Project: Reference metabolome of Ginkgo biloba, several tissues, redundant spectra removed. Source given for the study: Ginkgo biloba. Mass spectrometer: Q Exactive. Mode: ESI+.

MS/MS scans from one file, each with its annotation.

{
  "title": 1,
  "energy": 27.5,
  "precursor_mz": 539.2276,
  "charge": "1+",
  "peakList": [[367.154,82,"C22H23O5+"],[137.060,999,"C8H9O2+"],[122.036,86]]
}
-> The ion is C30H35O9+. Estimated probability 1.00.

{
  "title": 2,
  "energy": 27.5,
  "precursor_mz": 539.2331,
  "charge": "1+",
  "peakList": [[273.169,255,"C14H25O5+"],[255.159,428,"C14H23O4+"],[237.149,420,"C14H21O3+"],[219.138,372,"C14H19O2+"],[201.128,152,"C14H17O+"],[159.117,332,"C12H15+"],[153.127,202,"C10H17O+"],[139.112,602,"C9H15O+"],[135.117,210,"C10H15+"],[121.101,646,"C9H13+"],[109.101,235,"C8H13+"],[107.086,174,"C8H11+"],[99.045,419,"C5H7O2+"],[95.086,999,"C7H11+"],[93.070,578,"C7H9+"],[85.029,757,"C4H5O2+"],[81.071,529,"C6H9+"],[79.055,280,"C6H7+"],[71.050,294,"C4H7O+"],[69.071,187,"C5H9+"],[69.034,149,"C4H5O+"],[67.055,428,"C5H7+"]]
}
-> Precursor ion composition C23H39O14+; no structure assigned.

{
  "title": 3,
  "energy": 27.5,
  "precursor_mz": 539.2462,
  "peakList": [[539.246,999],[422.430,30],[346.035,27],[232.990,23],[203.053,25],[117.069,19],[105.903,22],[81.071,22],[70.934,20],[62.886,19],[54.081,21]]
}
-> No confident match or formula.

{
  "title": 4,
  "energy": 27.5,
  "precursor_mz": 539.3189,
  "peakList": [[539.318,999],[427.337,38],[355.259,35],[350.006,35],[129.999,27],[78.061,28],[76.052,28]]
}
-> No annotation.

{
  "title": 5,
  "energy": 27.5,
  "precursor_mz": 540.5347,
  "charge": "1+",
  "peakList": [[540.535,999,"C34H70NO3+ (precursor)"],[327.202,63],[311.294,423,"C20H39O2+"],[284.295,150,"C18H38NO+"],[283.261,171],[256.263,504,"C16H34NO+"],[133.086,71],[130.087,47,"C6H12NO2+"],[102.092,230,"C5H12NO+"],[95.086,47,"C7H11+"],[89.060,101],[88.076,312,"C4H10NO+"],[85.102,61,"C6H13+"],[83.086,35,"C6H11+"],[81.071,55,"C6H9+"],[73.029,44,"C3H5O2+"],[71.086,138,"C5H11+"],[70.066,253,"C4H8N+"],[69.071,51,"C5H9+"],[67.055,46,"C5H7+"],[57.071,323,"C4H9+"],[55.055,35,"C4H7+"]]
}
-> The ion is C34H70NO3+. Estimated probability 0.98.
Structure candidates for C34H69NO3 [M+H]+, most likely first: 2-[dodecyl(2-hydroxyethyl)amino]ethyl octadecanoate, CCCCCCCCCCCCCCCCCC(=O)OCCN(CCO)CCCCCCCCCCCC: 14%; none of these: 86%

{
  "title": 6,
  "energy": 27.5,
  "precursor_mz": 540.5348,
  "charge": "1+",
  "peakList": [[540.535,999,"C34H70NO3+ (precursor)"],[375.252,27],[327.201,28],[311.294,431,"C20H39O2+"],[284.295,95,"C18H38NO+"],[283.264,111,"C18H35O2+"],[274.272,31],[256.263,403,"C16H34NO+"],[133.086,53],[102.092,183,"C5H12NO+"],[95.086,53,"C7H11+"],[89.060,76],[88.076,341,"C4H10NO+"],[85.102,54,"C6H13+"],[83.086,52,"C6H11+"],[81.071,49,"C6H9+"],[71.086,153,"C5H11+"],[70.066,252,"C4H8N+"],[69.071,59,"C5H9+"],[67.055,60,"C5H7+"],[58.066,33,"C3H8N+"],[57.071,309,"C4H9+"]]
}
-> The ion is C34H70NO3+. Estimated probability 0.98.
Structure candidates for C34H69NO3 [M+H]+, most likely first: 2-[dodecyl(2-hydroxyethyl)amino]ethyl octadecanoate, CCCCCCCCCCCCCCCCCC(=O)OCCN(CCO)CCCCCCCCCCCC: 14%; none of these: 86%

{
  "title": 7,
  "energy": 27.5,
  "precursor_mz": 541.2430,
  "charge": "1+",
  "peakList": [[351.158,55],[287.128,82,"C17H19O4+"],[227.107,36],[189.091,42,"C12H13O2+"],[175.075,159,"C11H11O2+"],[163.075,118,"C10H11O2+"],[161.060,80,"C10H9O2+"],[151.075,115,"C9H11O2+"],[147.044,36],[137.060,999,"C8H9O2+"],[133.065,38],[131.049,55,"C9H7O+"],[122.036,76],[119.050,43,"C8H7O+"],[103.054,34],[95.050,38],[91.055,64,"C7H7+"]]
}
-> The ion is C30H37O9+. Estimated probability 1.00.

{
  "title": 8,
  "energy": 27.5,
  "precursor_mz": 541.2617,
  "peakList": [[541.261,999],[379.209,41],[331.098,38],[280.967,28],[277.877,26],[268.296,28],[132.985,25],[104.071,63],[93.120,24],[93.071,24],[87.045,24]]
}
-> Not annotated.
